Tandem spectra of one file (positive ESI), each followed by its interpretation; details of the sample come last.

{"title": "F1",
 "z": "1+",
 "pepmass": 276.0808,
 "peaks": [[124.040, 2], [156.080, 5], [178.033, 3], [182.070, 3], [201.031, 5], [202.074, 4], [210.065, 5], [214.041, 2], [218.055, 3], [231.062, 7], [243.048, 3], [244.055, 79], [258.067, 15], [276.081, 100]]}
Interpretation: Formula C13H13N3O2S, ion [M+H]+. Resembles Collismycin A (COc1cc(-c2ccccn2)nc(C=NO)c1SC) but not peak for peak; possibly an isomer. Compound class: Pyridines and derivatives. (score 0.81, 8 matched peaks). tR 833 s.
Peak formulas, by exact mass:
  276.081 C13H14N3O2S+ (precursor)
  258.067 C13H12N3OS+ (H2O lost)
  244.055 C12H10N3OS+ (CH4O lost)
  210.065 C12H8N3O+ (CH6OS lost)
  182.070 C11H8N3+ (C2H6O2S lost)

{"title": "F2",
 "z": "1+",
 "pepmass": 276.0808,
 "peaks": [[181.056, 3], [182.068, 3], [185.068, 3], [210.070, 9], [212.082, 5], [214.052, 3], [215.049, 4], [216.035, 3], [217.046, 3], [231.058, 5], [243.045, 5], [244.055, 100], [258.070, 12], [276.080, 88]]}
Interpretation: Collismycin A, C13H13N3O2S, [M+H]+, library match (level 2). SMILES COc1cc(-c2ccccn2)nc(C=NO)c1SC. (Organoheterocyclic compounds > Pyridines and derivatives). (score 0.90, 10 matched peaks). tR 845 s.
Peak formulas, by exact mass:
  276.080 C13H14N3O2S+ (precursor)
  258.070 C13H12N3OS+ (H2O lost)
  244.055 C12H10N3OS+ (CH4O lost)
  231.058 C12H11N2OS+ (CH3NO lost)
  212.082 C12H10N3O+ (CH4OS lost)
  210.070 C9H12N3OS+ (C4H2O lost)

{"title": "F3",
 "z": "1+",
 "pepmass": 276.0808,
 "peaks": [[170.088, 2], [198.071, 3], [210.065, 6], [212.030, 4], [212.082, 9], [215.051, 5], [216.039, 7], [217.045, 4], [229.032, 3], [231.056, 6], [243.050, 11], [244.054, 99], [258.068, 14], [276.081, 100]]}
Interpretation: [M+H]+, C13H13N3O2S, COc1cc(-c2ccccn2)nc(C=NO)c1SC, Collismycin A [level 2]. Compound class: Pyridines and derivatives. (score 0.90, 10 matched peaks). tR 847 s.
Peak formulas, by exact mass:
  276.081 C13H14N3O2S+ (precursor)
  258.068 C13H12N3OS+ (H2O lost)
  244.054 C12H10N3OS+ (CH4O lost)
  231.056 C12H11N2OS+ (CH3NO lost)
  217.045 C11H9N2OS+ (C2H5NO lost)
  212.082 C12H10N3O+ (CH4OS lost)
  210.065 C12H8N3O+ (CH6OS lost)

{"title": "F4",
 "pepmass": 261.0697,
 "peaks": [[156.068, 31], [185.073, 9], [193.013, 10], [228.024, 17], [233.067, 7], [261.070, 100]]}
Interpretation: Unassigned. tR 857 s.

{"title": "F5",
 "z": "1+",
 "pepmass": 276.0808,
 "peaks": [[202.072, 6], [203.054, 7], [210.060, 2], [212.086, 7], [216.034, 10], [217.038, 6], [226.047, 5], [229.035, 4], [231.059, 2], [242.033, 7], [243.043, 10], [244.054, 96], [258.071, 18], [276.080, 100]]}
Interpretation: C13H13N3O2S, [M+H]+: Collismycin A or an isomer (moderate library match). COc1cc(-c2ccccn2)nc(C=NO)c1SC. (Organoheterocyclic compounds / Pyridines and derivatives). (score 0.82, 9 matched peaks). tR 857 s.
Peak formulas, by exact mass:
  276.080 C13H14N3O2S+ (precursor)
  258.071 C13H12N3OS+ (H2O lost)
  244.054 C12H10N3OS+ (CH4O lost)
  231.059 C12H11N2OS+ (CH3NO lost)

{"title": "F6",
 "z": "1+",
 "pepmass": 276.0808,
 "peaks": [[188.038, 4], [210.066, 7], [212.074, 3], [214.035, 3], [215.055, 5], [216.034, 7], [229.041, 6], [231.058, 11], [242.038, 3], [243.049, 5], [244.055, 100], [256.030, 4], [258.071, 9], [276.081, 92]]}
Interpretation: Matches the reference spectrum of Collismycin A. Formula C13H13N3O2S, ion [M+H]+, structure COc1cc(-c2ccccn2)nc(C=NO)c1SC. No standard was run, so an isomer is possible. (Organoheterocyclic compounds > Pyridines and derivatives). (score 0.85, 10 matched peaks). tR 859 s.
Peak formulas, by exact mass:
  276.081 C13H14N3O2S+ (precursor)
  258.071 C13H12N3OS+ (H2O lost)
  244.055 C12H10N3OS+ (CH4O lost)
  242.038 C12H8N3OS+ (CH6O lost)
  231.058 C12H11N2OS+ (CH3NO lost)
  210.066 C12H8N3O+ (CH6OS lost)

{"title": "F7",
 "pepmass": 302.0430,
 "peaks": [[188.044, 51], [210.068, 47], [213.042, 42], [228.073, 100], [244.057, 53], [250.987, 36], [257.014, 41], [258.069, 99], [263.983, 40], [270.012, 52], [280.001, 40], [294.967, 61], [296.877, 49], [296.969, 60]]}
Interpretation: No annotation. tR 866 s.

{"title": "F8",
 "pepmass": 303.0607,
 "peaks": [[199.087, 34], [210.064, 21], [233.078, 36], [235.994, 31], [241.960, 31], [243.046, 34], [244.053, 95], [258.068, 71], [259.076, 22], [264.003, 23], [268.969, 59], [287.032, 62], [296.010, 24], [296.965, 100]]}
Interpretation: Unassigned. tR 869 s.

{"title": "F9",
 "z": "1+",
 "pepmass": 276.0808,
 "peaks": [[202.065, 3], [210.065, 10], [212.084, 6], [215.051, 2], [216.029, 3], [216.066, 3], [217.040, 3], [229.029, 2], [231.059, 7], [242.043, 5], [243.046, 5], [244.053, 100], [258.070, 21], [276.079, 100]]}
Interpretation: Neutral formula C13H13N3O2S ([M+H]+); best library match Collismycin A, SMILES COc1cc(-c2ccccn2)nc(C=NO)c1SC. Compound class: Pyridines and derivatives. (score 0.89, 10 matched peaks). tR 875 s.
Peak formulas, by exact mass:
  276.079 C13H14N3O2S+ (precursor)
  258.070 C13H12N3OS+ (H2O lost)
  244.053 C12H10N3OS+ (CH4O lost)
  231.059 C12H11N2OS+ (CH3NO lost)
  217.040 C11H9N2OS+ (C2H5NO lost)
  210.065 C12H8N3O+ (CH6OS lost)

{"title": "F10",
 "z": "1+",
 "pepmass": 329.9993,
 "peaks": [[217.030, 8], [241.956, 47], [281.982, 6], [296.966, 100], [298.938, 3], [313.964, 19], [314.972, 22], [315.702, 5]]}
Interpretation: No confident match or formula. tR 884 s.

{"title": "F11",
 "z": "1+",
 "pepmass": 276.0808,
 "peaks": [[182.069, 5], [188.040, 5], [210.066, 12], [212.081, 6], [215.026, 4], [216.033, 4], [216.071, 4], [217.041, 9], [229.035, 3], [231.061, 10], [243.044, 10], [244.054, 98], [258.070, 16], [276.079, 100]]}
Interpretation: Neutral formula C13H13N3O2S ([M+H]+); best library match Collismycin A, SMILES COc1cc(-c2ccccn2)nc(C=NO)c1SC. (Organoheterocyclic compounds > Pyridines and derivatives). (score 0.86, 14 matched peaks). tR 886 s.
Peak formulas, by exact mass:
  258.070 C13H12N3OS+ (H2O lost)
  244.054 C12H10N3OS+ (CH4O lost)
  231.061 C12H11N2OS+ (CH3NO lost)
  217.041 C11H9N2OS+ (C2H5NO lost)
  215.026 C11H7N2OS+ (C2H7NO lost)
  212.081 C12H10N3O+ (CH4OS lost)
  210.066 C12H8N3O+ (CH6OS lost)

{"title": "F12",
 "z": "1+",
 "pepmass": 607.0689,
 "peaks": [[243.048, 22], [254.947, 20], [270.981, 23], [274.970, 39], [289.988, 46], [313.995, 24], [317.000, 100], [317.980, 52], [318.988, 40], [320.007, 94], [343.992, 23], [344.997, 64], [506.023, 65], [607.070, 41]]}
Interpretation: Unknown. tR 907 s.

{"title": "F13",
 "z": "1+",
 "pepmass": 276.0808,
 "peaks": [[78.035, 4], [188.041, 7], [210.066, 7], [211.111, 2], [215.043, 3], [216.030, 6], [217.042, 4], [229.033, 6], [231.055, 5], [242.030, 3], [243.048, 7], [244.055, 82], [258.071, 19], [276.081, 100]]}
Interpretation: [M+H]+ of C13H13N3O2S. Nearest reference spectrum Collismycin A, COc1cc(-c2ccccn2)nc(C=NO)c1SC; the fit is partial, so an isomer is as likely. Compound class: Organoheterocyclic compounds / Pyridines and derivatives. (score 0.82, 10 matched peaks). tR 913 s.
Peak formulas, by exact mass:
  276.081 C13H14N3O2S+ (precursor)
  258.071 C13H12N3OS+ (H2O lost)
  244.055 C12H10N3OS+ (CH4O lost)
  217.042 C11H9N2OS+ (C2H5NO lost)
  210.066 C12H8N3O+ (CH6OS lost)

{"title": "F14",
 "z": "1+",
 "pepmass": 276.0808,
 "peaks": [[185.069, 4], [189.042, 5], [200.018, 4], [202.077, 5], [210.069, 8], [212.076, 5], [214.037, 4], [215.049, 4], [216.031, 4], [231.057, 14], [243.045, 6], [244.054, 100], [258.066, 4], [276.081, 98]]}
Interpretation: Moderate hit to Collismycin A, N(O)=Cc1nc(-c2ccccn2)cc(OC)c1SC; C13H13N3O2S as [M+H]+. The formula is firmer than the structure. (Pyridines and derivatives). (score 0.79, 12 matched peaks). tR 915 s.
Peak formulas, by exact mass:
  276.081 C13H14N3O2S+ (precursor)
  258.066 C13H12N3OS+ (H2O lost)
  244.054 C12H10N3OS+ (CH4O lost)
  231.057 C12H11N2OS+ (CH3NO lost)
  210.069 C9H12N3OS+ (C4H2O lost)
  185.069 C11H9N2O+ (C2H5NOS lost)

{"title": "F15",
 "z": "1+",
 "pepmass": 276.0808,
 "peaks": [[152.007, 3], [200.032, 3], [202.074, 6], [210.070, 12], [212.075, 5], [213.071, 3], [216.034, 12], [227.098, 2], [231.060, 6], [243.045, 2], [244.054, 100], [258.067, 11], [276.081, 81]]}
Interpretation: Tentative: Collismycin A (C13H13N3O2S, [M+H]+), COc1cc(-c2ccccn2)nc(C=NO)c1SC, or a close isomer. Class: Organoheterocyclic compounds / Pyridines and derivatives. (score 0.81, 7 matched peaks). tR 927 s.
Peak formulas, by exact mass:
  276.081 C13H14N3O2S+ (precursor)
  258.067 C13H12N3OS+ (H2O lost)
  244.054 C12H10N3OS+ (CH4O lost)
  231.060 C12H11N2OS+ (CH3NO lost)
  210.070 C9H12N3OS+ (C4H2O lost)

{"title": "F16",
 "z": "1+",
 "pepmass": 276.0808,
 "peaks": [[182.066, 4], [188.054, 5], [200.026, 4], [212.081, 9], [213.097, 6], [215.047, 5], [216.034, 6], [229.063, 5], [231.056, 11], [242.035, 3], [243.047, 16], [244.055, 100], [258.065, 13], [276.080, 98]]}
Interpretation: Tentative: Collismycin A (C13H13N3O2S, [M+H]+), COc1cc(-c2ccccn2)nc(C=NO)c1SC, or a close isomer. Compound class: Organoheterocyclic compounds > Pyridines and derivatives. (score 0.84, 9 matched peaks). tR 929 s.
Peak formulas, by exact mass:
  276.080 C13H14N3O2S+ (precursor)
  244.055 C12H10N3OS+ (CH4O lost)
  242.035 C12H8N3OS+ (CH6O lost)
  231.056 C12H11N2OS+ (CH3NO lost)
  212.081 C12H10N3O+ (CH4OS lost)

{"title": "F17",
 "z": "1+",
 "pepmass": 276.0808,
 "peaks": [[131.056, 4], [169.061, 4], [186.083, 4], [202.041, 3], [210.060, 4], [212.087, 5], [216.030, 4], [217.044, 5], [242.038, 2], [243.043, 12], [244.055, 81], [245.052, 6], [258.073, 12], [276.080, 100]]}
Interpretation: Formula C13H13N3O2S, ion [M+H]+. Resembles Collismycin A (COc1cc(-c2ccccn2)nc(C=NO)c1SC) but not peak for peak; possibly an isomer. (Organoheterocyclic compounds > Pyridines and derivatives). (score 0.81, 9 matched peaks). tR 941 s.
Peak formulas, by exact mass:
  276.080 C13H14N3O2S+ (precursor)
  244.055 C12H10N3OS+ (CH4O lost)
  242.038 C12H8N3OS+ (CH6O lost)
  217.044 C11H9N2OS+ (C2H5NO lost)

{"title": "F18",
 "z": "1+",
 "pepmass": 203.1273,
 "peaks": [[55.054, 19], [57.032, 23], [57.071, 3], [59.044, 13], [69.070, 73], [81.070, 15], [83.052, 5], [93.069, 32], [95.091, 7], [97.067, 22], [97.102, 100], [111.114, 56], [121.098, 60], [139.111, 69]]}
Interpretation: C10H19O4+; most likely C10H18O4 as [M+H]+. No structure assigned. Class: Fatty Acyls. tR 960 s.
Peak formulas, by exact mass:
  139.111 C9H15O+ (CH2O2 + H2O lost)
  97.102 C7H13+
  93.069 C7H9+
  81.070 C6H9+
  69.070 C5H9+
  57.032 C3H5O+
  55.054 C4H7+
Structure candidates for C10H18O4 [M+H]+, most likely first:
  49% Sebacic acid, O=C(O)CCCCCCCCC(=O)O
  51% other

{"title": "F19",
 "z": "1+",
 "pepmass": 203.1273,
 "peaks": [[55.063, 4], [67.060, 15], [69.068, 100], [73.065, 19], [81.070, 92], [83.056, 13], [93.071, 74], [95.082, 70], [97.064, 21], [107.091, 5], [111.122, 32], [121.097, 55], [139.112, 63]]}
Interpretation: C10H19O4+; most likely C10H18O4 as [M+H]+. No structure assigned. tR 962 s.
Peak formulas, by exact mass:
  139.112 C9H15O+ (CH2O2 + H2O lost)
  97.064 C6H9O+
  93.071 C7H9+
  81.070 C6H9+
  73.065 C4H9O+
  69.068 C5H9+
Structure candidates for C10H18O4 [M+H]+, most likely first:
  22% Sebacic acid, O=C(O)CCCCCCCCC(=O)O
  78% other

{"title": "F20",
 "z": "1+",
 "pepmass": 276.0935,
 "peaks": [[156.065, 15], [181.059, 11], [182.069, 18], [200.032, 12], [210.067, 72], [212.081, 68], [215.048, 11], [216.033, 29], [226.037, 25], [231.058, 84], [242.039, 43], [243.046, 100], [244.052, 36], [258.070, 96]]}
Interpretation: No annotation. tR 991 s.

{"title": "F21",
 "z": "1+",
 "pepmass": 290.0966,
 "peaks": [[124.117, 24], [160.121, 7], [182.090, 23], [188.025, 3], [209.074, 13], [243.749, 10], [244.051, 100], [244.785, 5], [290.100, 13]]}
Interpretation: Unknown. tR 1025 s.

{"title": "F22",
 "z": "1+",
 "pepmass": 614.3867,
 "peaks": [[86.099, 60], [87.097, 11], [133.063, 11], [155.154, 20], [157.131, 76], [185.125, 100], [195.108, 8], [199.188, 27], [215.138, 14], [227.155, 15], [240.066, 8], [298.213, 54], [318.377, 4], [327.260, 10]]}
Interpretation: No confident match or formula. tR 1035 s.

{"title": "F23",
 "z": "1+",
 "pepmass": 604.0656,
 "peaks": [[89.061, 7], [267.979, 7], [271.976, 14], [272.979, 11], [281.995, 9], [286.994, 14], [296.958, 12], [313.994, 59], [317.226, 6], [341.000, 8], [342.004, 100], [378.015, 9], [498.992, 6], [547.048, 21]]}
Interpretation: Unknown. tR 1042 s.

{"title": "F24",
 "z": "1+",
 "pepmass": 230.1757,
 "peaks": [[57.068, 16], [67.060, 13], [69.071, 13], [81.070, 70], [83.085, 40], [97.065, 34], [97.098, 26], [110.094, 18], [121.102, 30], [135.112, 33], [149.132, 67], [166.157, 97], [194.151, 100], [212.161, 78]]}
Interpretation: C12H24NO3+; most likely C12H23NO3 as [M+H]+. No structure assigned. Class: Fatty Acyls. tR 1059 s.
Peak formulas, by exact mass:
  194.151 C12H20NO+ (2 H2O lost)
  166.157 C11H20N+ (CH2O2 + H2O lost)
  149.132 C11H17+ (CH7NO3 lost)
  121.102 C9H13+
  97.065 C6H9O+
  83.085 C6H11+
  81.070 C6H9+
  69.071 C5H9+
Structure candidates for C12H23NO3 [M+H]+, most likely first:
  21% 12-amino-12-oxododecanoic acid, NC(=O)CCCCCCCCCCC(=O)O (in silico)
  79% other

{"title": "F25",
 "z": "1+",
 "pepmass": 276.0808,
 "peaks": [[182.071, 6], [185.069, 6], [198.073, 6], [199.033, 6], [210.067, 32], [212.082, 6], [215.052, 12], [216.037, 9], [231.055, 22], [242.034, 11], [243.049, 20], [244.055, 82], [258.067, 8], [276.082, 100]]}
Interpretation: [M+H]+ of C13H13N3O2S. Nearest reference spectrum Collismycin A, COc1cc(-c2ccccn2)nc(C=NO)c1SC; the fit is partial, so an isomer is as likely. (Pyridines and derivatives). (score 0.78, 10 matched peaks). tR 1060 s.
Peak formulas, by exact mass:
  276.082 C13H14N3O2S+ (precursor)
  258.067 C13H12N3OS+ (H2O lost)
  244.055 C12H10N3OS+ (CH4O lost)
  212.082 C12H10N3O+ (CH4OS lost)
  210.067 C12H8N3O+ (CH6OS lost)
  182.071 C11H8N3+ (C2H6O2S lost)

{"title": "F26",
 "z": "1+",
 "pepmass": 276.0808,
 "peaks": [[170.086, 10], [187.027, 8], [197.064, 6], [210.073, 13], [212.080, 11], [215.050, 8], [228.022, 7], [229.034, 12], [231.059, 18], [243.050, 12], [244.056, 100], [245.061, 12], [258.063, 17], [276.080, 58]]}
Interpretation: C13H13N3O2S, [M+H]+: Collismycin A or an isomer (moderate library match). COc1cc(-c2ccccn2)nc(C=NO)c1SC. Belongs to Organoheterocyclic compounds > Pyridines and derivatives. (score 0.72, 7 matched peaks). tR 1075 s.
Peak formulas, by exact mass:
  276.080 C13H14N3O2S+ (precursor)
  244.056 C12H10N3OS+ (CH4O lost)
  231.059 C12H11N2OS+ (CH3NO lost)
  212.080 C12H10N3O+ (CH4OS lost)

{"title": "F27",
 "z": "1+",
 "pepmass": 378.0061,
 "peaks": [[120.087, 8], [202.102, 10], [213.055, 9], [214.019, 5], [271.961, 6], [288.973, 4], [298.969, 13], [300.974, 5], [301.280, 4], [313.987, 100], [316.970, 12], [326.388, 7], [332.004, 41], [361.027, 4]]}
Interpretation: Unassigned. tR 1078 s.

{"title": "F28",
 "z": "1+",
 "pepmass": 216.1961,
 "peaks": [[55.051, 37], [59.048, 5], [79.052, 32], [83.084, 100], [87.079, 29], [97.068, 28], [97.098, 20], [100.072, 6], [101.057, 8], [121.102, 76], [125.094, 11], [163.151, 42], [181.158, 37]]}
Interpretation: Ion formula C12H26NO2+; adduct and structure open. tR 1082 s.
Peak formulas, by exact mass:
  181.158 C12H21O+ (H2O + NH3 lost)
  121.102 C9H13+ (C3H13NO2 lost)
  87.079 C5H11O+
  83.084 C6H11+
  79.052 C6H7+
  59.048 C3H7O+

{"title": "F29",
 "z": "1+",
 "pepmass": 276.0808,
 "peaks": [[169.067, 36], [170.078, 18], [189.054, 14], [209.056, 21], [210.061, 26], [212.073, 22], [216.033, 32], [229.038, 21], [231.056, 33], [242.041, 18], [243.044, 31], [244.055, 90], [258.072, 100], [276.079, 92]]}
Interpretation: Tentative: Collismycin A (C13H13N3O2S, [M+H]+), COc1cc(-c2ccccn2)nc(C=NO)c1SC, or a close isomer. Class: Organoheterocyclic compounds / Pyridines and derivatives. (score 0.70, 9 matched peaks). tR 1089 s.
Peak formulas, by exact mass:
  276.079 C13H14N3O2S+ (precursor)
  258.072 C13H12N3OS+ (H2O lost)
  244.055 C12H10N3OS+ (CH4O lost)
  231.056 C12H11N2OS+ (CH3NO lost)

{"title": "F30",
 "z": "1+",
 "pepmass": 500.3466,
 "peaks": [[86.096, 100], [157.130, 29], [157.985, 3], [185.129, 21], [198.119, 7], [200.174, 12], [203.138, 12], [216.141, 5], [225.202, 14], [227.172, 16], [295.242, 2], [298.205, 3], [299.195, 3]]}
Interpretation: Ion formula C24H46N5O6+; adduct and structure open. Class: Polypeptides. tR 1097 s.
Peak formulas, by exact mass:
  203.138 C9H19N2O3+
  200.174 C10H22N3O+
  185.129 C9H17N2O2+
  86.096 C5H12N+

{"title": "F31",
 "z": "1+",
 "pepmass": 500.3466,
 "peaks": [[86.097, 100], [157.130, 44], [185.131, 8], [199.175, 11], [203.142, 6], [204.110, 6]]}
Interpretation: Ion formula C24H46N5O6+; adduct and structure open. Class: Polypeptides. tR 1108 s.
Peak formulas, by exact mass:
  204.110 C6H14N5O3+
  203.142 C14H19O+
  185.131 C14H17+
  86.097 C5H12N+

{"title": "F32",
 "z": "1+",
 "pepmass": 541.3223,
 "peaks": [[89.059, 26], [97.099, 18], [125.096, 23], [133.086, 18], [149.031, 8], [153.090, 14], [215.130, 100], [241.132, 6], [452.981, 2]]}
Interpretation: Ion formula C25H49O12+; adduct and structure open. tR 1110 s.
Peak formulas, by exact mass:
  215.130 C11H19O4+
  153.090 C9H13O2+
  133.086 C6H13O3+
  125.096 C8H13O+
  89.059 C4H9O2+

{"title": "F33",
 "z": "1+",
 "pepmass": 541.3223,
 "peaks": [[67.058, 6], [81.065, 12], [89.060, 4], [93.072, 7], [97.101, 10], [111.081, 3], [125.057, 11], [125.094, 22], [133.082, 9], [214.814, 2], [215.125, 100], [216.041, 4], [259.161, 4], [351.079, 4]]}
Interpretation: Unassigned. tR 1112 s.

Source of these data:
Organism: Nocardia sp.
MS platform: 6530A Q-TOF LC/MS
Strain: CC227C
Latitude and longitude as deposited: 26.59 N, 102.03 W
Data set: Mexican Actinobacterial Isolates
Tags: Streptomyces, Nocardia, Natural products
Repository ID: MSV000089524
